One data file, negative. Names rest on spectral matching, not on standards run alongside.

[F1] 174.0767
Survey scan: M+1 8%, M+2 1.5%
strong (>30%): 72.045 [C3H6NO-] 118.050 [C4H8NO3- (loss of C3H4O)] 174.077 [precursor]
medium (5-30%): 98.024 [C4H4NO2- (loss of C3H8O2)] 98.060 [C5H8NO- (loss of C2H4O3)] 112.040 [C5H6NO2- (loss of C2H6O2)] 130.087 [C6H12NO2- (loss of CO2)] 156.066 [C7H10NO3- (loss of H2O)]
weak (<5%): 58.029 [C2H4NO-]
Best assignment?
Composition C7H12NO4-; not identified further. Class: Carboxylic acids and derivatives. Retention time: 2.1 min. CE 57.

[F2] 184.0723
strong (>30%): 113.035 [C4H5N2O2- (loss of C3H5NO)] 125.035 [C5H5N2O2- (loss of C2H5NO)] 184.073 [precursor]
medium (5-30%): 99.019 [C3H3N2O2- (loss of C4H7NO)] 108.988 142.023 179.910 182.012
Best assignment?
Likely formula C7H11N3O3 ([M-H]-, ion C7H10N3O3-). Class: Carboxylic acids and derivatives. Retention time: 2.0 min. CE 57.
Structure candidates for C7H11N3O3 [M-H]-, most likely first: 3-[(2S)-3,6-dioxopiperazin-2-yl]propanamide, NC(=O)CCC1NC(=O)CNC1=O (in silico): 0.15 | 2-(5-methyl-3,6-dioxopiperazin-2-yl)acetamide, CC1NC(=O)C(CC(N)=O)NC1=O: 0.03 | something else: 0.82

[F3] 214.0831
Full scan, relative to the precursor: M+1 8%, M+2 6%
strong (>30%): 170.056 [C6H8N3O3- (loss of C2H4O)]
medium (5-30%): 65.923 96.008 [C4H2NO2-] 98.023 [C4H4NO2-] 109.040 [C5H5N2O-] 111.019 [C4H3N2O2-] 125.165 153.030 [C6H5N2O3- (loss of C2H7NO)]
Identity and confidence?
Likely formula C8H13N3O4 ([M-H]-, ion C8H12N3O4-). Retention time: 2.0 min. CE 57.
Structure candidates for C8H13N3O4 [M-H]-, most likely first: CC(O)C1NC(=O)C(CC(N)=O)NC1=O (in silico): 0.08 | CC(O)C1NC(=O)CNC(=O)CNC1=O (in silico): 0.06 | something else: 0.86

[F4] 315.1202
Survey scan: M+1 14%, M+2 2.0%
strong (>30%): 128.034 [C5H6NO3-] 168.066 [C8H10NO3-] 315.120 [precursor]
medium (5-30%): 87.008 [C3H3O3-] 102.055 [C4H8NO2-] 124.076 [C7H10NO-] 140.059 141.066 [C6H9N2O2-] 142.087 [C7H12NO2-] 146.045 [C5H8NO4-] 186.077 [C8H12NO4-] 271.131
weak (<5%): 157.135 185.092 [C8H13N2O3-]
Best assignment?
Composition C13H19N2O7-; not identified further. Class: Carboxylic acids and derivatives. Retention time: 2.1 min. CE 57.

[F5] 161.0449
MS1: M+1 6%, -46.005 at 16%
strong (>30%): 57.034 [C3H5O-] 71.013 [C3H3O2- (loss of C3H6O3)] 87.008 [C3H3O3- (loss of C3H6O2)] 99.044 [C5H7O2- (loss of CH2O3)] 138.103 161.045 [precursor]
medium (5-30%): 93.042 101.024 [C4H5O3- (loss of C2H4O2)] 107.891
Annotation?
Composition C6H9O5-; not identified further. Retention time: 2.1 min. CE 57.

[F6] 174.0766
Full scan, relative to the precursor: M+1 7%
strong (>30%): 72.045 [C3H6NO-] 118.050 [C4H8NO3- (loss of C3H4O)] 174.077 [precursor]
medium (5-30%): 98.060 [C5H8NO- (loss of C2H4O3)] 100.039 [C4H6NO2- (loss of C3H6O2)] 112.040 [C5H6NO2- (loss of C2H6O2)] 130.086 [C6H12NO2- (loss of CO2)] 156.066 [C7H10NO3- (loss of H2O)]
weak (<5%): 76.901 76.938
Best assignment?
Composition C7H12NO4-; not identified further. Class: Carboxylic acids and derivatives. Retention time: 2.0 min. CE 57.

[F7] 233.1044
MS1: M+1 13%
strong (>30%): 153.066 [C7H9N2O2- (loss of C4H4N2)] 233.104 [precursor]
medium (5-30%): 67.029 [C3H3N2-] 97.040 [C4H5N2O-] 125.035 [C5H5N2O2-] 151.050 [C7H7N2O2- (loss of C4H6N2)] 165.066 [C8H9N2O2- (loss of C3H4N2)] 167.045
weak (<5%): 81.045 [C4H5N2-] 84.008 [C3H2NO2-] 190.098 [C10H12N3O- (loss of HNCO)]
What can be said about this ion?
Tentative: Cyclo(his-pro) (C11H14N4O2, [M-H]-), C1CCC2C(=O)NC(Cc3cnc[nH]3)C(=O)N12, or a close isomer. Class: Carboxylic acids and derivatives. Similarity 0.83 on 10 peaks. Retention time: 2.1 min. CE 57.

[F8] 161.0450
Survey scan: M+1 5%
strong (>30%): 57.034 [C3H5O-] 59.013 [C2H3O2-] 71.013 [C3H3O2- (loss of C3H6O3)] 87.008 [C3H3O3- (loss of C3H6O2)] 99.044 [C5H7O2- (loss of CH2O3)] 101.024 [C4H5O3- (loss of C2H4O2)] 161.044 [precursor]
medium (5-30%): 85.028 [C4H5O2- (loss of C2H4O3)] 116.927 124.081 150.153
Identity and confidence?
Composition C6H9O5-; not identified further. Class: Fatty Acyls. Retention time: 2.0 min. CE 57.

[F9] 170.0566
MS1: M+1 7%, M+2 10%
strong (>30%): 73.040 [C2H5N2O- (loss of C4H3NO2)] 98.024 [C4H4NO2- (loss of C2H4N2O)] 109.040 [C5H5N2O- (loss of CH3NO2)] 111.019 [C4H3N2O2- (loss of C2H5NO)] 152.046 [C6H6N3O2- (loss of H2O)] 153.030 [C6H5N2O3- (loss of NH3)] 170.057 [precursor]
medium (5-30%): 71.024 [C2H3N2O- (loss of C4H5NO2)] 91.036 99.019 [C3H3N2O2- (loss of C3H5NO)] 110.024 [C5H4NO2- (loss of CH4N2O)] 127.051 [C5H7N2O2- (loss of HNCO)]
Identity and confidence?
Composition C6H8N3O3-; not identified further. Class: Carboxylic acids and derivatives. Retention time: 2.1 min. CE 57.

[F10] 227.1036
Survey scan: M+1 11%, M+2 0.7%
strong (>30%): 183.113 [C9H15N2O2- (loss of CO2)] 227.104 [precursor]
medium (5-30%): 82.029 [C4H4NO-] 112.040 [C5H6NO2-] 116.071 [C5H10NO2-] 127.087 [C6H11N2O-]
weak (<5%): 58.029 [C2H4NO-] 70.029 [C3H4NO-] 84.045 [C4H6NO-] 112.076 [C6H10NO-] 155.119 [C8H15N2O- (loss of C2O3)]
What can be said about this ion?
Composition C10H15N2O4-; not identified further. Class: Carboxylic acids and derivatives. Retention time: 2.0 min. CE 57.

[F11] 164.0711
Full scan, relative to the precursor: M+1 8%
strong (>30%): 72.008 [C2H2NO2- (loss of C7H8)] 147.044 [C9H7O2- (loss of NH3)] 164.071 [precursor]
medium (5-30%): 114.021
Which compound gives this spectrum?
Likely formula C9H11NO2 ([M-H]-, ion C9H10NO2-). Retention time: 2.0 min. CE 57.
Structure candidates for C9H11NO2 [M-H]-, most likely first: Phenylalanine, NC(Cc1ccccc1)C(=O)O: 0.16 | something else: 0.84

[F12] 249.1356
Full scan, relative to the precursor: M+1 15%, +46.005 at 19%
strong (>30%): 169.098 [C8H13N2O2- (loss of C4H4N2)] 249.136 [precursor]
medium (5-30%): 67.029 [C3H3N2-] 93.045 [C5H5N2-] 111.019 [C4H3N2O2-] 181.097 [C9H13N2O2- (loss of C3H4N2)] 206.130 [C11H16N3O- (loss of HNCO)]
weak (<5%): 68.962 118.147 166.074 170.183 192.125
Best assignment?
Composition C12H17N4O2-; not identified further. Class: Carboxylic acids and derivatives. Retention time: 1.9 min. CE 57.

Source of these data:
Instrument: Thermo Q Exactive HF hybrid Orbitrap
Preparation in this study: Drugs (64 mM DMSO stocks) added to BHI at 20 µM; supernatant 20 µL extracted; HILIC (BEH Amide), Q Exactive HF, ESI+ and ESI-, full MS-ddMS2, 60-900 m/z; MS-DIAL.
Dose: 20 µM
Material: bacterial growth medium
Medium: Brain Heart Infusion
Run type: medium control
Sample: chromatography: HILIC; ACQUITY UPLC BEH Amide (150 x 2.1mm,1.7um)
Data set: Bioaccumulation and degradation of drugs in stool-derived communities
